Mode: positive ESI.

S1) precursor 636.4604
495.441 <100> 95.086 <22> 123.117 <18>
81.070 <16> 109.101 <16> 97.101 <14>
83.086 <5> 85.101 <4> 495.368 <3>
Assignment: Fragments are those of a phosphatidylethanolamine. Mass fits PE 28:0, C33H66NO8P, as [M+H]+. tR 6.0 min.
Peak assignments: 81.070 C6H9+; 83.086 C6H11+; 85.101 C6H13+; 95.086 C7H11+; 97.101 C7H13+; 109.101 C8H13+; 123.117 C9H15+; 495.441 C31H59O4+

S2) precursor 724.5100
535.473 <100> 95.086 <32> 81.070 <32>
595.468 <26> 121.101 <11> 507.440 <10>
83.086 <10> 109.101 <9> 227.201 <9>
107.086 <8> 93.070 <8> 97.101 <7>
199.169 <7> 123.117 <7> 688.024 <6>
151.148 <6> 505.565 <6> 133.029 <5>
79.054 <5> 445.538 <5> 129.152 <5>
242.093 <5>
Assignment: PG 31:1, C37H71O10P, [M+NH4]+; phosphatidylglycerol (or its isomer BMP) by its class-specific fragments. tR 6.0 min.
Peak assignments: 79.054 C6H7+; 81.070 C6H9+; 83.086 C6H11+; 93.070 C7H9+; 95.086 C7H11+; 97.101 C7H13+; 107.086 C8H11+; 109.101 C8H13+; 121.101 C9H13+; 123.117 C9H15+; 133.029 C8H5O2+; 151.148 C11H19+; 199.169 C12H23O2+; 227.201 C14H27O2+; 507.440 C32H59O4+; 535.473 C34H63O4+; 595.468 C32H68O7P+

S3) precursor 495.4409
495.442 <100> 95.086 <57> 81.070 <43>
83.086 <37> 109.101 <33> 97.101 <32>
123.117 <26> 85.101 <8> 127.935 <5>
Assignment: Ion formula probably C31H59O4+. tR 6.1 min.
Peak assignments: 81.070 C6H9+; 83.086 C6H11+; 85.101 C6H13+; 95.086 C7H11+; 97.101 C7H13+; 109.101 C8H13+; 123.117 C9H15+; 495.442 C31H59O4+ precursor

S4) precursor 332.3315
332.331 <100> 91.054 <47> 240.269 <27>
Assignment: Benzyl-dimethyl-tetradecylammonium, CCCCCCCCCCCCCC[N+](C)(C)Cc1ccccc1 or a close isomer (C23H42N, [M]+). Class: Benzene and substituted derivatives. tR 6.1 min.
Peak assignments: 91.054 C7H7+; 240.269 C16H34N+ (C7H8 lost); 332.331 C23H42N+ precursor
Candidates for C23H42N [M]+, with the chance of each: Benzyl-dimethyl-tetradecylammonium, CCCCCCCCCCCCCC[N+](C)(C)Cc1ccccc1 (49%); none of these (51%)

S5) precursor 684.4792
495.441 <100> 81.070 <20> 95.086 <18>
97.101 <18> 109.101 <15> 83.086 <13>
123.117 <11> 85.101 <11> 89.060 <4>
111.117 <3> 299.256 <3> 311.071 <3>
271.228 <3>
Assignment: Fragments are those of a phosphatidylglycerol (or its isomer BMP). Mass fits PG 28:0, C34H67O10P, as [M+NH4]+. tR 6.2 min.
Peak assignments: 81.070 C6H9+; 83.086 C6H11+; 85.101 C6H13+; 95.086 C7H11+; 97.101 C7H13+; 109.101 C8H13+; 123.117 C9H15+; 495.441 C31H59O4+

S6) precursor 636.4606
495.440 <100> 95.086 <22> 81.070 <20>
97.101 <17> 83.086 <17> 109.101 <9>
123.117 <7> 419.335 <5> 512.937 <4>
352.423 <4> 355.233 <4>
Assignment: Level 3: PE 28:0 | C33H66NO8P | [M+H]+. tR 6.2 min.
Peak assignments: 81.070 C6H9+; 83.086 C6H11+; 95.086 C7H11+; 97.101 C7H13+; 109.101 C8H13+; 123.117 C9H15+; 495.440 C31H59O4+

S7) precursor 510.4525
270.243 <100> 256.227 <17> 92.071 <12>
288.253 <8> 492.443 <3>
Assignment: Ion formula probably C31H60NO4+. tR 6.2 min.
Peak assignments: 92.071 C3H10NO2+; 256.227 C15H30NO2+; 270.243 C16H32NO2+; 288.253 C16H34NO3+

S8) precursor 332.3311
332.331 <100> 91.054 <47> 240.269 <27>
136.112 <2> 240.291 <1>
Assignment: Benzyl-dimethyl-tetradecylammonium, CCCCCCCCCCCCCC[N+](C)(C)Cc1ccccc1 or a close isomer (C23H42N, [M]+). Class: Benzene and substituted derivatives. tR 6.3 min.
Peak assignments: 91.054 C7H7+; 240.269 C16H34N+ (C7H8 lost); 332.331 C23H42N+ precursor
Candidates for C23H42N [M]+, with the chance of each: Benzyl-dimethyl-tetradecylammonium, CCCCCCCCCCCCCC[N+](C)(C)Cc1ccccc1 (48%); none of these (52%)

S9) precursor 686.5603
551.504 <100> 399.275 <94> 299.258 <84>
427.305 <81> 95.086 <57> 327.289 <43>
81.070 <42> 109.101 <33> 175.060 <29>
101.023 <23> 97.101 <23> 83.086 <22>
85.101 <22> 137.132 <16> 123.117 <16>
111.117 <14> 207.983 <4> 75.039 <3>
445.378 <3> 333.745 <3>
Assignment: Ion C39H76NO8+, likely [M+NH4]+ of C39H72O8; structure open. Class: Glycerolipids. tR 6.3 min.
Peak assignments: 81.070 C6H9+; 83.086 C6H11+; 85.101 C6H13+; 95.086 C7H11+; 97.101 C7H13+; 101.023 C4H5O3+; 109.101 C8H13+; 111.117 C8H15+; 123.117 C9H15+; 137.132 C10H17+; 175.060 C7H11O5+; 299.258 C18H35O3+; 327.289 C20H39O3+; 399.275 C22H39O6+; 427.305 C24H43O6+; 551.504 C35H67O4+

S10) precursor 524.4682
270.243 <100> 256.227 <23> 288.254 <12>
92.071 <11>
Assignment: Ion C32H62NO4+, likely [M+H]+ of C32H61NO4; structure open. tR 6.4 min.
Peak assignments: 92.071 C3H10NO2+; 256.227 C15H30NO2+; 270.243 C16H32NO2+; 288.254 C16H34NO3+

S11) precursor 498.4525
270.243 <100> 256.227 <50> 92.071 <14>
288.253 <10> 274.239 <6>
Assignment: The ion is C30H60NO4+. Class: Fatty Acyls. tR 6.5 min.
Peak assignments: 92.071 C3H10NO2+; 256.227 C15H30NO2+; 270.243 C16H32NO2+; 274.239 C15H32NO3+; 288.253 C16H34NO3+

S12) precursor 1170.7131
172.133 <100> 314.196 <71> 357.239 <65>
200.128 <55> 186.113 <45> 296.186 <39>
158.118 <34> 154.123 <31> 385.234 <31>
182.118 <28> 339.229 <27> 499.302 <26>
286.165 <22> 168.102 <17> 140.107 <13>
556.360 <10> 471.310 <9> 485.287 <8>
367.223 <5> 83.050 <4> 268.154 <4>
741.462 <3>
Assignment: Ion C57H100N7O18+, likely [M+NH4]+ of C57H96N6O18; structure open. tR 6.7 min.
Peak assignments: 140.107 C8H14NO+; 154.123 C9H16NO+; 158.118 C8H16NO2+; 168.102 C9H14NO2+; 172.133 C9H18NO2+; 182.118 C10H16NO2+; 186.113 C9H16NO3+; 200.128 C10H18NO3+; 296.186 C16H26NO4+
Candidates for C57H96N6O18 [M+NH4]+, with the chance of each: Cereulide, CC(C)CC1OC(=O)C(C(C)C)N=C(O)C(C(C)C)OC(=O)C(C)N=C(O)C(CC(C)C)OC(=O)C(C(C)C)N=C(O)C(C(C)C)OC(=O)C(C)N=C(O)C(CC(C)C)OC(=O)C(C(C)C)N=C(O)C(C(C)C)OC(=O)C(C)N=C1O (30%); none of these (70%)

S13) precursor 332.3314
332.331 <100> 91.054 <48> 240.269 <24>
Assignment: Benzyl-dimethyl-tetradecylammonium, CCCCCCCCCCCCCC[N+](C)(C)Cc1ccccc1 or a close isomer (C23H42N, [M]+). Class: Benzene and substituted derivatives. tR 6.7 min.
Peak assignments: 91.054 C7H7+; 240.269 C16H34N+ (C7H8 lost); 332.331 C23H42N+ precursor
Candidates for C23H42N [M]+, with the chance of each: Benzyl-dimethyl-tetradecylammonium, CCCCCCCCCCCCCC[N+](C)(C)Cc1ccccc1 (98%); none of these (2%)

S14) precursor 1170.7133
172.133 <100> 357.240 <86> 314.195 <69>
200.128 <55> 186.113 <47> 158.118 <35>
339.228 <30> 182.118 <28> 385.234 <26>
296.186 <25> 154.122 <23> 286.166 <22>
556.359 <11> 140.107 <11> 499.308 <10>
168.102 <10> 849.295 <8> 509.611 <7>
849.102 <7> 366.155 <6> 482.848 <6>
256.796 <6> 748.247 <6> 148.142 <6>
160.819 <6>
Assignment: Ion C57H100N7O18+, likely [M+NH4]+ of C57H96N6O18; structure open. tR 6.8 min.
Peak assignments: 140.107 C8H14NO+; 154.122 C9H16NO+; 158.118 C8H16NO2+; 168.102 C9H14NO2+; 172.133 C9H18NO2+; 182.118 C10H16NO2+; 186.113 C9H16NO3+; 200.128 C10H18NO3+
Candidates for C57H96N6O18 [M+NH4]+, with the chance of each: Cereulide, CC(C)CC1OC(=O)C(C(C)C)N=C(O)C(C(C)C)OC(=O)C(C)N=C(O)C(CC(C)C)OC(=O)C(C(C)C)N=C(O)C(C(C)C)OC(=O)C(C)N=C(O)C(CC(C)C)OC(=O)C(C(C)C)N=C(O)C(C(C)C)OC(=O)C(C)N=C1O (30%); none of these (70%)

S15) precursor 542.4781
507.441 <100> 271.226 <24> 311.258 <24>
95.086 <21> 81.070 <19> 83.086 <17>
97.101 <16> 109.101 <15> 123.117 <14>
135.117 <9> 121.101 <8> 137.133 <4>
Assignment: Head-group and chain ions give diacylglycerol: DG 13:0_16:1, C32H60O5, [M+NH4]+. Chain lengths come from the fragments; sn-positions and double-bond positions are open. tR 6.8 min.
Peak assignments: 81.070 C6H9+; 83.086 C6H11+; 95.086 C7H11+; 97.101 C7H13+; 109.101 C8H13+; 121.101 C9H13+; 123.117 C9H15+; 135.117 C10H15+; 137.133 C10H17+; 271.226 C16H31O3+; 311.258 C19H35O3+; 507.441 C32H59O4+ (H2O + NH3 lost)

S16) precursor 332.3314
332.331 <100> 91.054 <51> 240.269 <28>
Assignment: Benzyl-dimethyl-tetradecylammonium, CCCCCCCCCCCCCC[N+](C)(C)Cc1ccccc1 or a close isomer (C23H42N, [M]+). Class: Benzene and substituted derivatives. tR 6.9 min.
Peak assignments: 91.054 C7H7+; 240.269 C16H34N+ (C7H8 lost); 332.331 C23H42N+ precursor
Candidates for C23H42N [M]+, with the chance of each: Benzyl-dimethyl-tetradecylammonium, CCCCCCCCCCCCCC[N+](C)(C)Cc1ccccc1 (49%); none of these (51%)

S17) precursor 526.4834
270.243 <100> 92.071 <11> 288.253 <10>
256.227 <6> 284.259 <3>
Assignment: The ion is C32H64NO4+. tR 6.9 min.
Peak assignments: 92.071 C3H10NO2+; 256.227 C15H30NO2+; 270.243 C16H32NO2+; 288.253 C16H34NO3+

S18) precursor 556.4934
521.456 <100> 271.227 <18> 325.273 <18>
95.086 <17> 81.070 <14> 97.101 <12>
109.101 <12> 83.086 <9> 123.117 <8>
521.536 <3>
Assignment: Ion C33H66NO5+, likely [M+NH4]+ of C33H62O5; structure open. Class: Glycerolipids. tR 7.0 min.
Peak assignments: 81.070 C6H9+; 83.086 C6H11+; 95.086 C7H11+; 97.101 C7H13+; 109.101 C8H13+; 123.117 C9H15+; 271.227 C16H31O3+; 325.273 C20H37O3+; 521.456 C33H61O4+ (H2O + NH3 lost)

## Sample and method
Species: Bacillus cereus
MS platform: Q Exactive
Study design: Bacillus cereus AH187 wild type and mutant strains were grown on solid LB medium for 48 h. The design compares mutants with the wild type by untargeted mass spectrometry.
Preparation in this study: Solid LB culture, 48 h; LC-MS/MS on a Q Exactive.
This injection: time: 48 h; strain: AH187; genotype: eps mutant; medium: LB agar
Study: Baccereus
